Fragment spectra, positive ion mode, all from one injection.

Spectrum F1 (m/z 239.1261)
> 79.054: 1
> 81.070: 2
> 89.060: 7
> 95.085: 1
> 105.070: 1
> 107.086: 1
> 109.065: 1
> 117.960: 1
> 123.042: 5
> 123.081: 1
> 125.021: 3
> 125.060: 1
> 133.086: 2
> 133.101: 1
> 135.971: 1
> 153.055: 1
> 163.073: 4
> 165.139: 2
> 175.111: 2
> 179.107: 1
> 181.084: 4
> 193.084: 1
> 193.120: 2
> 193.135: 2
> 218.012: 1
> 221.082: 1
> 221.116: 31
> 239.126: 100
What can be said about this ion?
C11H20NaO4+; most likely C11H20O4 as [M+Na]+. No structure assigned. (p = 0.95). Eluted at 498 s.

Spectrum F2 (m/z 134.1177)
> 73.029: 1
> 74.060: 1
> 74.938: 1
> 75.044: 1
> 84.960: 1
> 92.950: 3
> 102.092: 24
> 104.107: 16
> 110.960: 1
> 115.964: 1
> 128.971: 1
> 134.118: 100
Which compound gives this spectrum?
Ion formula C6H16NO2+; adduct and structure open. (p = 1.00). Eluted at 59 s.

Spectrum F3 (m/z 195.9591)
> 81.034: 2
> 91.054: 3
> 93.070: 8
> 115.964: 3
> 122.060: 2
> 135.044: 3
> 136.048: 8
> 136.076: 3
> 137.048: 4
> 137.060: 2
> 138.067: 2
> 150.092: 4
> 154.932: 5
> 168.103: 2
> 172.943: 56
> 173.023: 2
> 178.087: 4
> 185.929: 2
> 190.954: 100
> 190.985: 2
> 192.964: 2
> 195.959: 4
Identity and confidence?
No confident match or formula. Eluted at 213 s.

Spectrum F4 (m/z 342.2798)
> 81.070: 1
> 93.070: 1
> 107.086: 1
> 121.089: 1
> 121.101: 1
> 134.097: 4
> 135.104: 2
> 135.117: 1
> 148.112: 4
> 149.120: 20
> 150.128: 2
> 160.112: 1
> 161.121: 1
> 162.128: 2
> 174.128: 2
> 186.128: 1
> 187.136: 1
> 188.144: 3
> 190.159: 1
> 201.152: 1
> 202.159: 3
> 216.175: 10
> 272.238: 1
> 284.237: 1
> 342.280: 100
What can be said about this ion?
Ion formula C23H36NO+; adduct and structure open. (p = 0.95). Eluted at 564 s.

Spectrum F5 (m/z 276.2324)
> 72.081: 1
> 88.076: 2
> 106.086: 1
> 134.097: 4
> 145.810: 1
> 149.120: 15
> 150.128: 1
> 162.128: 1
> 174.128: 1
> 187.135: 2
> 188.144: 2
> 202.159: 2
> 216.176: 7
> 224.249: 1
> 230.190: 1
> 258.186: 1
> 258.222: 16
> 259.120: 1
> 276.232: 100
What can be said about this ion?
Ion formula C18H30NO+; adduct and structure open. (p = 0.97). Eluted at 511 s.

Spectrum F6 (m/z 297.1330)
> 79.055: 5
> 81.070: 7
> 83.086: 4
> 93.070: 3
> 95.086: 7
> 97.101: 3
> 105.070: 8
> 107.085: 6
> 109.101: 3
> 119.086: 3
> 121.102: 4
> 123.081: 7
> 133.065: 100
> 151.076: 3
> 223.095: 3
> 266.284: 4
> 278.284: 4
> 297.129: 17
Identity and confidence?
Ion formula C15H21O6+; adduct and structure open. (p = 0.99). Eluted at 620 s.

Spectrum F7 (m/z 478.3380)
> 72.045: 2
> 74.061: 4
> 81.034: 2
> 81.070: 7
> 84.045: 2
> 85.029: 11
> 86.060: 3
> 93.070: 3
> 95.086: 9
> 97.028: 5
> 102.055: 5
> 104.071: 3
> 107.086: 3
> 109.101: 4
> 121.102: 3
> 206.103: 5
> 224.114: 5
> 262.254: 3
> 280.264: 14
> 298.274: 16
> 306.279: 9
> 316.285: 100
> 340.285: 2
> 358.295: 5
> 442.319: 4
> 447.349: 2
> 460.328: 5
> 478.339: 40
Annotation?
Ion formula C24H48NO8+; adduct and structure open. Class: Sphingolipids. (p = 0.96). Eluted at 565 s.

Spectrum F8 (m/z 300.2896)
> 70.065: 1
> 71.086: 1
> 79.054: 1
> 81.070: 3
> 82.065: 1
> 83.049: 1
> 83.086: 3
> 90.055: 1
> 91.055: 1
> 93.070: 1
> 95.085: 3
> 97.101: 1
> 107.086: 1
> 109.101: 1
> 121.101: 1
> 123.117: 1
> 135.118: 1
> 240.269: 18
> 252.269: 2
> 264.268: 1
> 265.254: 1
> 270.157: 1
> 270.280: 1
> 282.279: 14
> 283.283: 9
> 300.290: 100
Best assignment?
Ion formula C18H38NO2+; adduct and structure open. (p = 1.00). Eluted at 616 s.

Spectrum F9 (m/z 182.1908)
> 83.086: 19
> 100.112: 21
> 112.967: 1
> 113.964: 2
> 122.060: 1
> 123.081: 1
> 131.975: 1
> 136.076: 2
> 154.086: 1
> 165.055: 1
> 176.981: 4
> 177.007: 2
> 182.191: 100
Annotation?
Ion formula C12H24N+; adduct and structure open. (p = 1.00). Eluted at 494 s.

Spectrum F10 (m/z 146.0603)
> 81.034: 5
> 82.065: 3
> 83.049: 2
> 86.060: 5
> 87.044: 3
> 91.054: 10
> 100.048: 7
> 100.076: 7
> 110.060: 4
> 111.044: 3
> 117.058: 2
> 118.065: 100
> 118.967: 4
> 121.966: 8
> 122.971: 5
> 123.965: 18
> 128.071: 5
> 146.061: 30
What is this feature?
Ion formula C9H8NO+; adduct and structure open. (p = 1.00). Eluted at 556 s.

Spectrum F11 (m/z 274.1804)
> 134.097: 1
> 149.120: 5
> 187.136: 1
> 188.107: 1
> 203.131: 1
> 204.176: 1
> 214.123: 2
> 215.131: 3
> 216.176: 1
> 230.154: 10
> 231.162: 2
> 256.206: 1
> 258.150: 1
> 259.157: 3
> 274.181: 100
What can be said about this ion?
Ion formula C17H24NO2+; adduct and structure open. (p = 0.98). Eluted at 517 s.

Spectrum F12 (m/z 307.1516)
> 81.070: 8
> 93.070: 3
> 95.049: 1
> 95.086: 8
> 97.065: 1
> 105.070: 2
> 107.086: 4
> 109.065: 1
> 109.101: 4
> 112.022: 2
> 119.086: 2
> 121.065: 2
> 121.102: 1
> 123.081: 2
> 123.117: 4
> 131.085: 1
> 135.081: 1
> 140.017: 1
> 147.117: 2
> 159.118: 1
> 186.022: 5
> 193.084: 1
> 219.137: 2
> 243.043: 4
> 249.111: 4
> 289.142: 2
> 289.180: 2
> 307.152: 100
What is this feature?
C15H24NaO5+; most likely C15H24O5 as [M+Na]+. No structure assigned. (p = 0.97). Eluted at 550 s.
Chance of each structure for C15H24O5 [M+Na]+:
  CC1CCC2C(C)C(O)OC3OCC4(C)CC1C32OO4: 24%
  CCC1C(O)OC2OC3CCC4C(C)CCC1C24OO3: 12%
  CC1COC2OC3(C)CC(O)C4C(C)CCC1C24OO3: 12%
  Dihydroartemisinin, CC1CCC2C(C)C(O)OC3OC4(C)CCC1C32OO4: 8%
  CC(C=O)C1CCC(C)C2CCC3(C)OOC12C(O)O3: 5%
  something else: 39%

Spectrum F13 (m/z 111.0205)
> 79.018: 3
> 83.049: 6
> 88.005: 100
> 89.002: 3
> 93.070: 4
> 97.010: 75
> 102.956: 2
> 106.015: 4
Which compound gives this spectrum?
No annotation. Eluted at 523 s.

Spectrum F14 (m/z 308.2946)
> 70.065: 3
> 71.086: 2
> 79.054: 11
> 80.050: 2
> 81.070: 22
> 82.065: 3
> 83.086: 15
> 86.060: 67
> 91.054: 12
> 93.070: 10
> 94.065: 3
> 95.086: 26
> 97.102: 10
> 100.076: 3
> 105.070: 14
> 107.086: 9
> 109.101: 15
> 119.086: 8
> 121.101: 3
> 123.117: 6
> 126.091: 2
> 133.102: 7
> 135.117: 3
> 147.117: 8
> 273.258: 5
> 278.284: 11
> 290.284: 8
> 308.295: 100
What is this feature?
Ion formula C20H38NO+; adduct and structure open. (p = 0.96). Eluted at 614 s.

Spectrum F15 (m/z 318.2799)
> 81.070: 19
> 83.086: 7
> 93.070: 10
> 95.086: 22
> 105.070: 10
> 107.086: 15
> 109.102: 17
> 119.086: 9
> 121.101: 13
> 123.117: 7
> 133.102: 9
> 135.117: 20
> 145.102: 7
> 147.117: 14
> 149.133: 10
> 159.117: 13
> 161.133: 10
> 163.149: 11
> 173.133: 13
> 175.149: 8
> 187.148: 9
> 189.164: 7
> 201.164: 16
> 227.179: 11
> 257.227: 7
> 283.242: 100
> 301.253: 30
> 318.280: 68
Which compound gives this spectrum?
Ion formula C21H36NO+; adduct and structure open. Class: Steroids and steroid derivatives. (p = 1.00). Eluted at 542 s.

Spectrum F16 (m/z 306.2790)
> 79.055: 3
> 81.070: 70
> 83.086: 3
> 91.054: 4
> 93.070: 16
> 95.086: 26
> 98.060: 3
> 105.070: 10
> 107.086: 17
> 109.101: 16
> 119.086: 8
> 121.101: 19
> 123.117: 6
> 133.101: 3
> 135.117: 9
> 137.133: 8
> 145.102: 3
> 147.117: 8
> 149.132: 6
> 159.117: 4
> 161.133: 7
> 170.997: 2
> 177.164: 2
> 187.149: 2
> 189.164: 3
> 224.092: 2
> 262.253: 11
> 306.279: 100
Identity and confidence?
Ion formula C20H36NO+; adduct and structure open. (p = 0.99). Eluted at 581 s.

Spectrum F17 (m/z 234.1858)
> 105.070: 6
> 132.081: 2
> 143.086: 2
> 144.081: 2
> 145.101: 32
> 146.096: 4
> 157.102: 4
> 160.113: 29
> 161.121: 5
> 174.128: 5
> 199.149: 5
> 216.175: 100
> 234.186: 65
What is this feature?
C15H24NO+; most likely C15H23NO as [M+H]+. No structure assigned. (p = 0.95). Eluted at 489 s.
Chance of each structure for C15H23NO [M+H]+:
  Cananodine, Cc1ccc2c(n1)CC(C(C)(C)O)CCC2C: 10%
  something else: 90%

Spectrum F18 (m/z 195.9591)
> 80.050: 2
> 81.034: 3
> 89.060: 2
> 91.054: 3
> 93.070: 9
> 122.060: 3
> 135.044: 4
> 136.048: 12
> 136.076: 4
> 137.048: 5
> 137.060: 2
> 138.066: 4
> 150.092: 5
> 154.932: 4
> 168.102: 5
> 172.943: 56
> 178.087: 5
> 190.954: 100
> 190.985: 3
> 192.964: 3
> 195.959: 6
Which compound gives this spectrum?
No annotation. Eluted at 203 s.

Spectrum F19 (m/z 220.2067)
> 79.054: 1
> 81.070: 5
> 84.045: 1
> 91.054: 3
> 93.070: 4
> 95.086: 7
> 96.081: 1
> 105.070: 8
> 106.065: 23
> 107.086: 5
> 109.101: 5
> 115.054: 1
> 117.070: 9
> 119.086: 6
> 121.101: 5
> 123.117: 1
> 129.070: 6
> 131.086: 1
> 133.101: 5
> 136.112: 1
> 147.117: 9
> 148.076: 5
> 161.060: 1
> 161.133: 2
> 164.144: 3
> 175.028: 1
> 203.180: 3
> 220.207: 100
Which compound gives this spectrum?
Ion formula probably C15H26N+. (p = 0.76). Eluted at 541 s.

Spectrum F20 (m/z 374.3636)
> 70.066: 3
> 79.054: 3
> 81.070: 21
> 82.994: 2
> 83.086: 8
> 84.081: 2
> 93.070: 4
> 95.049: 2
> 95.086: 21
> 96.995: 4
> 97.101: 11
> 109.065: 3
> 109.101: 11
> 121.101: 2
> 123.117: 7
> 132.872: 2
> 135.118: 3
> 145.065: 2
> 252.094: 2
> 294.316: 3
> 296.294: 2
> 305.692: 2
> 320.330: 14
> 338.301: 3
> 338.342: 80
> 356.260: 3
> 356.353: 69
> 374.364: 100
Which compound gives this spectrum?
C22H48NO3+; most likely C22H47NO3 as [M+H]+. No structure assigned. (p = 0.98). Eluted at 567 s.

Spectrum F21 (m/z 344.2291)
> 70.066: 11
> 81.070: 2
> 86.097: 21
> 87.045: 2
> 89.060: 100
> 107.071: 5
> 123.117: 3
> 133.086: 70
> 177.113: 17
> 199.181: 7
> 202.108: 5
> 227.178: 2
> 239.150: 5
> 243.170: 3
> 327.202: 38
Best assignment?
Ion formula C14H34NO8+; adduct and structure open. Class: Organooxygen compounds. (p = 1.00). Eluted at 480 s.

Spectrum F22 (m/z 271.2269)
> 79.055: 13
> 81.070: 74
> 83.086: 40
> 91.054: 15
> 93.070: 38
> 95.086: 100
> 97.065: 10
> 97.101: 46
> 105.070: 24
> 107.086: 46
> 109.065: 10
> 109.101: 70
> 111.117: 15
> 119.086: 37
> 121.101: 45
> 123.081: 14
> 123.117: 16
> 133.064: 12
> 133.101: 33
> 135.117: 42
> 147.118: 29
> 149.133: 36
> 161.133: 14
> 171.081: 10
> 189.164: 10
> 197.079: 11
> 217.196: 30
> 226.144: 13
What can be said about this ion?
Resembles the [M+H]+ spectrum of 8-hydroxy-8-(3-octyloxiran-2-yl)octanoic acid (CCCCCCCCC1OC1C(O)CCCCCCC(=O)O, m/z 315.2530); the precursor differs by -C2H4O. Formula C16H30O3, [M+H]+. The scaffold is a hypothesis. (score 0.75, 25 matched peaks). Eluted at 611 s.

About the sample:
Organism listed for the study: Solanum lycopersicum
MS platform: Q Exactive
Sample metadata: extract: methanol-water (1:1); material: soil; method: Scherzo column, positive ESI, Q Exactive
Study: Tomato Endophyte Positive Mode
Accession: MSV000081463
